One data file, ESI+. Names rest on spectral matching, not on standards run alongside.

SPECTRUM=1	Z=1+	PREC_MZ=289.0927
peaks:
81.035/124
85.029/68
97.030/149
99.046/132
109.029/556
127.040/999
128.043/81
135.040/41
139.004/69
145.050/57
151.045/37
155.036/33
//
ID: Composition C12H17O8+; not identified further. RT 0.3 min.
Assigned peaks: m/z 145.050 C6H9O4+; m/z 127.040 C6H7O3+; m/z 109.029 C6H5O2+; m/z 97.030 C5H5O2+; m/z 85.029 C4H5O2+

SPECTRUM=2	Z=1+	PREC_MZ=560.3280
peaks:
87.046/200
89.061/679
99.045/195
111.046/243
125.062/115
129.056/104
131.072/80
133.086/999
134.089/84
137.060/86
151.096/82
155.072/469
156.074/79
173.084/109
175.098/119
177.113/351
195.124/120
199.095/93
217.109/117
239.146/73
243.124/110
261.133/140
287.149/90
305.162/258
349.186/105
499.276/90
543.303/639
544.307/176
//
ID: C24H50NO13+; most likely C24H46O13 as [M+NH4]+. No structure assigned. RT 3.7 min.
Assigned peaks: m/z 543.303 C24H47O13+; m/z 499.276 C22H43O12+; m/z 305.162 C14H25O7+; m/z 287.149 C14H23O6+; m/z 243.124 C12H19O5+; m/z 239.146 C17H19O+; m/z 217.109 C10H17O5+; m/z 195.124 C8H19O5+; m/z 177.113 C8H17O4+; m/z 175.098 C8H15O4+; m/z 173.084 C11H11NO+•; m/z 155.072 C8H11O3+; m/z 137.060 C8H9O2+; m/z 131.072 C6H11O3+; m/z 129.056 C6H9O3+; m/z 99.045 C5H7O2+; m/z 89.061 C4H9O2+

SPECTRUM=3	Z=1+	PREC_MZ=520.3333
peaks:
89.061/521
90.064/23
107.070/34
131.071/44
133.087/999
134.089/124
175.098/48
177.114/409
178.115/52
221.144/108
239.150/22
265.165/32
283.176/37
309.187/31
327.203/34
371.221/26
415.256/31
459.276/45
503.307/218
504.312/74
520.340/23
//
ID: Formula C22H46O12, ion [M+NH4]+. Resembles undecaethylene glycol (OCCOCCOCCOCCOCCOCCOCCOCCOCCOCCOCCO) but not peak for peak; possibly an isomer. RT 3.7 min.
Assigned peaks: m/z 520.340 C22H50NO12+ precursor; m/z 503.307 C22H47O12+; m/z 177.114 C8H17O4+; m/z 175.098 C8H15O4+; m/z 131.071 C6H11O3+; m/z 89.061 C4H9O2+

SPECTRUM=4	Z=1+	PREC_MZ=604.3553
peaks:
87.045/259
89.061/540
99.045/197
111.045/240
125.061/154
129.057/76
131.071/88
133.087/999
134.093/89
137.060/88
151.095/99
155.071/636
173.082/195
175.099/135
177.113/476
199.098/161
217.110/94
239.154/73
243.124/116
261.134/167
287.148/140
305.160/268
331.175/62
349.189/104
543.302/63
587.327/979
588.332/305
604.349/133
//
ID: C26H54NO14+; most likely C26H50O14 as [M+NH4]+. No structure assigned. RT 3.8 min.
Assigned peaks: m/z 587.327 C26H51O14+; m/z 543.302 C24H47O13+; m/z 331.175 C16H27O7+; m/z 305.160 C14H25O7+; m/z 261.134 C12H21O6+; m/z 243.124 C12H19O5+; m/z 199.098 C10H15O4+; m/z 177.113 C8H17O4+; m/z 173.082 C8H13O4+; m/z 155.071 C8H11O3+; m/z 137.060 C8H9O2+; m/z 131.071 C6H11O3+; m/z 125.061 C7H9O2+; m/z 111.045 C6H7O2+; m/z 99.045 C5H7O2+; m/z 87.045 C4H7O2+

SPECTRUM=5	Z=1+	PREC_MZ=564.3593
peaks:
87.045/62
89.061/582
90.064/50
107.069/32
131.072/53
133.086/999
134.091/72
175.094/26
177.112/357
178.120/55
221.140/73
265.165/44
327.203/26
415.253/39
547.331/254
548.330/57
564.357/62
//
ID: Putatively dodecaethylene glycol (C24H50O13, [M+NH4]+): OCCOCCOCCOCCOCCOCCOCCOCCOCCOCCOCCOCCO. RT 3.8 min.
Assigned peaks: m/z 564.357 C24H54NO13+ precursor; m/z 265.165 C12H25O6+ (piece *CCOCCOCCOCCOCCOCCO); m/z 221.140 C10H21O5+ (piece *CCOCCOCCOCCOCCO); m/z 177.112 C8H17O4+ (piece *CCOCCOCCOCCO); m/z 131.072 C6H11O3+; m/z 89.061 C4H9O2+ (piece *CCOCCO); m/z 87.045 C4H7O2+

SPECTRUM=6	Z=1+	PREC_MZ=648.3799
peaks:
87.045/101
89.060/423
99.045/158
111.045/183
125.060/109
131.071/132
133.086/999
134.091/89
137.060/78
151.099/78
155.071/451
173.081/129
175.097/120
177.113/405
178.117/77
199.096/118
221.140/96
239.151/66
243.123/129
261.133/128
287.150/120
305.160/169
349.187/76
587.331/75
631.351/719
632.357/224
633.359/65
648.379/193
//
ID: C28H58NO15+; most likely C28H54O15 as [M+NH4]+. No structure assigned. RT 3.9 min.
Assigned peaks: m/z 648.379 C28H58NO15+ precursor; m/z 587.331 C26H51O14+; m/z 349.187 C16H29O8+; m/z 305.160 C14H25O7+; m/z 287.150 C14H23O6+; m/z 261.133 C12H21O6+; m/z 243.123 C12H19O5+; m/z 239.151 C10H23O6+; m/z 221.140 C10H21O5+; m/z 199.096 C10H15O4+; m/z 177.113 C8H17O4+; m/z 175.097 C8H15O4+; m/z 173.081 C8H13O4+; m/z 155.071 C8H11O3+; m/z 137.060 C8H9O2+; m/z 131.071 C6H11O3+; m/z 125.060 C7H9O2+; m/z 111.045 C6H7O2+; m/z 99.045 C5H7O2+; m/z 89.060 C4H9O2+; m/z 87.045 C4H7O2+
Candidates for C28H54O15 [M+NH4]+, with the chance of each: OCCOCCOCCOCCOCCOCCOC1COC2C(OCCOCCOCCOCCOCCO)COC12 (in silico): 8%; O=C(O)CCCCC(=O)OCCOCCOCCOCCOCCOCCOCCOCCOCCOCCOCCO: 5%; not listed: 87%

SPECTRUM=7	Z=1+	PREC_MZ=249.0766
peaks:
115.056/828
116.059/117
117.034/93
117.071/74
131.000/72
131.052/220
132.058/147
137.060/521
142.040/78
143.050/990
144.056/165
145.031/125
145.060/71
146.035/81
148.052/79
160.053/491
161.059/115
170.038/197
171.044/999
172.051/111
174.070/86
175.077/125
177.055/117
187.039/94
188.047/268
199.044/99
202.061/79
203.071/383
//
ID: Composition C13H13O5+; not identified further. RT 3.9 min.
Assigned peaks: m/z 203.071 C12H11O3+; m/z 187.039 C11H7O3+; m/z 177.055 C10H9O3+; m/z 175.077 C11H11O2+; m/z 171.044 C11H7O2+; m/z 170.038 C11H6O2+•; m/z 160.053 C10H8O2+•; m/z 143.050 C10H7O+; m/z 137.060 C8H9O2+; m/z 132.058 C9H8O+•; m/z 117.071 C9H9+; m/z 117.034 C8H5O+; m/z 115.056 C9H7+
Candidates for C13H12O5 [M+H]+, with the chance of each: COc1cc2c(cc1O)C(=O)CCC(C(=O)O)=C2: 8%; COc1cc2c(cc1O)C(=O)C1COC(=O)C1C2: 4%; not listed: 88%

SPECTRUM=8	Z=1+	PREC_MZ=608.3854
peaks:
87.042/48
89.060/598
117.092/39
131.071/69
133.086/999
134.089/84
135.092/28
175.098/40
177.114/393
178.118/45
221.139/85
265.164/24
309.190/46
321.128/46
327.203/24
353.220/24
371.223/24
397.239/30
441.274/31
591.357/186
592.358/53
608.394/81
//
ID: Formula C26H54O14, ion [M+NH4]+. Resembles HO-PEG13-OH (OCCOCCOCCOCCOCCOCCOCCOCCOCCOCCOCCOCCOCCO) but not peak for peak; possibly an isomer. RT 3.9 min.
Assigned peaks: m/z 608.394 C26H58NO14+ precursor; m/z 221.139 C10H21O5+; m/z 177.114 C8H17O4+; m/z 117.092 C6H13O2+; m/z 89.060 C4H9O2+

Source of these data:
Source given for the study: food metagenome
Mass spectrometer: maXis
Material: food and beverage
Extract: ethanol
Method: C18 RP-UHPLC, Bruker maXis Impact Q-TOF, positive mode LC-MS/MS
Data set: Global Foodomics dataset 3500
